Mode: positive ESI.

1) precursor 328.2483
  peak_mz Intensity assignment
 158.1177       100 C8H16NO2+
 176.1282        45 C8H18NO3+
 328.2485        36 C18H34NO4+ (precursor)
 140.1071        29 C8H14NO+
 310.2379        12 C18H32NO3+ (H2O lost)
 123.0805         7 C8H11O+
  95.0856         6
  81.0701         5
 141.0910         5
 235.1331         5
  99.0805         4
 135.1169         3 C10H15+
 279.1594         3
  98.0965         3
Result: [M+H]+ of C18H33NO4; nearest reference CC(C)CC1NC(=O)CCCCCCCC(C)OC(=O)CC1O, or a close isomer. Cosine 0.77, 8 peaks. Elutes at 9.1 min.

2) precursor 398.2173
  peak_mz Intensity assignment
 349.1649       100 C19H25O6+ (CH7NO lost)
 306.1704        98 C17H24NO4+ (C3H8O3 lost)
 366.1924        72 C19H28NO6+ (CH4O lost)
 331.1542        71 C19H23O5+ (CH9NO2 lost)
 303.1594        60 C18H23O4+ (C2H9NO3 lost)
 157.0861        58 C8H13O3+
 271.1331        53 C17H19O3+
 363.1799        52 C20H27O6+ (H2O + NH3 lost)
 289.1437        51 C17H21O4+
 317.1385        50 C18H21O5+ (C2H11NO2 lost)
 331.1910        47
 123.0804        46 C8H11O+
 321.1699        44 C18H25O5+ (C2H7NO2 lost)
 243.1384        44
Result: The ion is C20H32NO7+. Elutes at 9.1 min.

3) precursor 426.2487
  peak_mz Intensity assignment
 359.1858       100 C21H27O5+ (CH9NO2 lost)
 377.1588        78
 377.1968        73 C21H29O6+ (CH7NO lost)
 299.1644        63 C19H23O3+
 391.2120        63 C22H31O6+ (H2O + NH3 lost)
 331.1541        59 C19H23O5+ (C3H13NO2 lost)
 327.1593        58 C20H23O4+ (C2H13NO3 lost)
  99.0441        54 C5H7O2+
 317.1386        52
 331.1911        51 C20H27O4+ (C2H9NO3 lost)
 285.1490        49
 345.1700        49 C20H25O5+ (C2H11NO2 lost)
 349.1646        48 C19H25O6+ (C3H11NO lost)
 359.1477        46
Result: Likely formula C22H32O7 ([M+NH4]+, ion C22H36NO7+). Elutes at 9.2 min.

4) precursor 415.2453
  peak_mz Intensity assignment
 199.0730       100 C6H16O5P+
 143.0105        95 C2H8O5P+
 243.0994        93 C8H20O6P+
  98.9842        54  H4O4P+
 297.1464        49 C12H26O6P+
 101.0961        37 C6H13O+ (piece *CCOCCCC)
  83.0857        32  C6H11+
 299.1620        29 C12H28O6P+
 124.9999        26 C2H6O4P+
 343.1883        20 C14H32O7P+ (C4H8O lost)
 415.2485        19 C18H40O8P+ (precursor)
 197.0575        18 C6H14O5P+
 315.1570        17 C12H28O7P+ (piece *OP(=O)(OCCOCCCC)OCCOCCC(C)O)
 397.2363        14 C18H38O7P+ (H2O lost)
Result: [M+H]+ of C18H39O8P; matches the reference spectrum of CCCCOCCOP(=O)(OCCOCCCC)OCCOCCC(C)O. No standard was run, so an isomer is possible. Elutes at 9.2 min.

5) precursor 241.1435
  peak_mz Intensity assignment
 163.1118       100 C11H15O+ (C2H6O3 lost)
 181.1224        90 C11H17O2+ (C2H4O2 lost)
 191.1067        78 C12H15O2+ (CH6O2 lost)
 111.0441        65 C6H7O2+
 121.1012        56  C9H13+
 153.1275        55 C10H17O+ (C3H4O3 lost)
 227.1279        48 C12H19O4+ (CH2 lost)
 209.1173        44 C12H17O3+ (CH4O lost)
 223.1693        44
 135.1168        44 C10H15+
 167.1069        41 C10H15O2+ (C3H6O2 lost)
 107.0855        30  C8H11+
 145.1012        29 C11H13+ (C2H8O4 lost)
 149.0962        28 C10H13O+ (C3H8O3 lost)
Result: The ion is C13H21O4+. Elutes at 9.3 min.

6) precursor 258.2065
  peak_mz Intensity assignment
 226.1803       100 C13H24NO2+ (CH4O lost)
 180.1747        23 C12H22N+ (C2H6O3 lost)
 163.1482        22 C12H19+ (C2H9NO3 lost)
 181.1587        11 C12H21O+ (C2H7NO2 lost)
  81.0700        10   C6H9+
  95.0856         9  C7H11+
 107.0855         8  C8H11+
 173.1326         8 C13H17+ (CH11NO3 lost)
 223.1695         7 C14H23O2+ (H2O + NH3 lost)
 208.1696         7 C13H22NO+ (CH6O2 lost)
  83.0857         7  C6H11+
 121.1012         7  C9H13+
  97.1012         6  C7H13+
 198.1853         5 C12H24NO+ (C2H4O2 lost)
Result: The ion is C14H28NO3+. Elutes at 9.3 min.

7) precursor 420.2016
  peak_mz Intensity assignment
 403.1749       100 C22H27O7+ (NH3 lost)
 311.1280        86 C19H19O4+
 343.1543        41 C20H23O5+ (C2H7NO2 lost)
 269.1175        40 C17H17O3+
 115.0391        36 C5H7O3+
 297.1122        29
 329.1385        25 C19H21O5+ (C3H9NO2 lost)
  85.0649        24  C5H9O+
 215.0705        24 C13H11O3+
 371.1481        23
 109.0649        22  C7H9O+
 127.0754        21 C7H11O2+
 339.1223        19 C20H19O5+ (C2H11NO2 lost)
 126.0915        16
Result: Likely formula C22H26O7 ([M+NH4]+, ion C22H30NO7+). Elutes at 9.3 min.

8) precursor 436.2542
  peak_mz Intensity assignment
 259.1542       100 C13H23O5+
 137.0598        96 C8H9O2+
 109.0649        81  C7H9O+
 401.2218        78
 217.1065        51 C10H17O5+
 125.0962        50 C8H13O+
 143.0704        47 C7H11O3+
 189.1123        46 C9H17O4+
 111.0805        43 C7H11O+
  81.0701        43   C6H9+
 111.0442        42 C6H7O2+
 203.1280        33 C10H19O4+
 201.1122        32 C10H17O4+
 245.1377        32 C12H21O5+
Result: The ion is C20H38NO9+. Elutes at 9.3 min.

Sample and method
Instrument: Q Exactive
Study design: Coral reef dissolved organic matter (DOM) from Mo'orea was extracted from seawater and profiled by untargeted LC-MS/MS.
This injection: method: Q Exactive LC-MS/MS, PPL extract; run type: standard
Title: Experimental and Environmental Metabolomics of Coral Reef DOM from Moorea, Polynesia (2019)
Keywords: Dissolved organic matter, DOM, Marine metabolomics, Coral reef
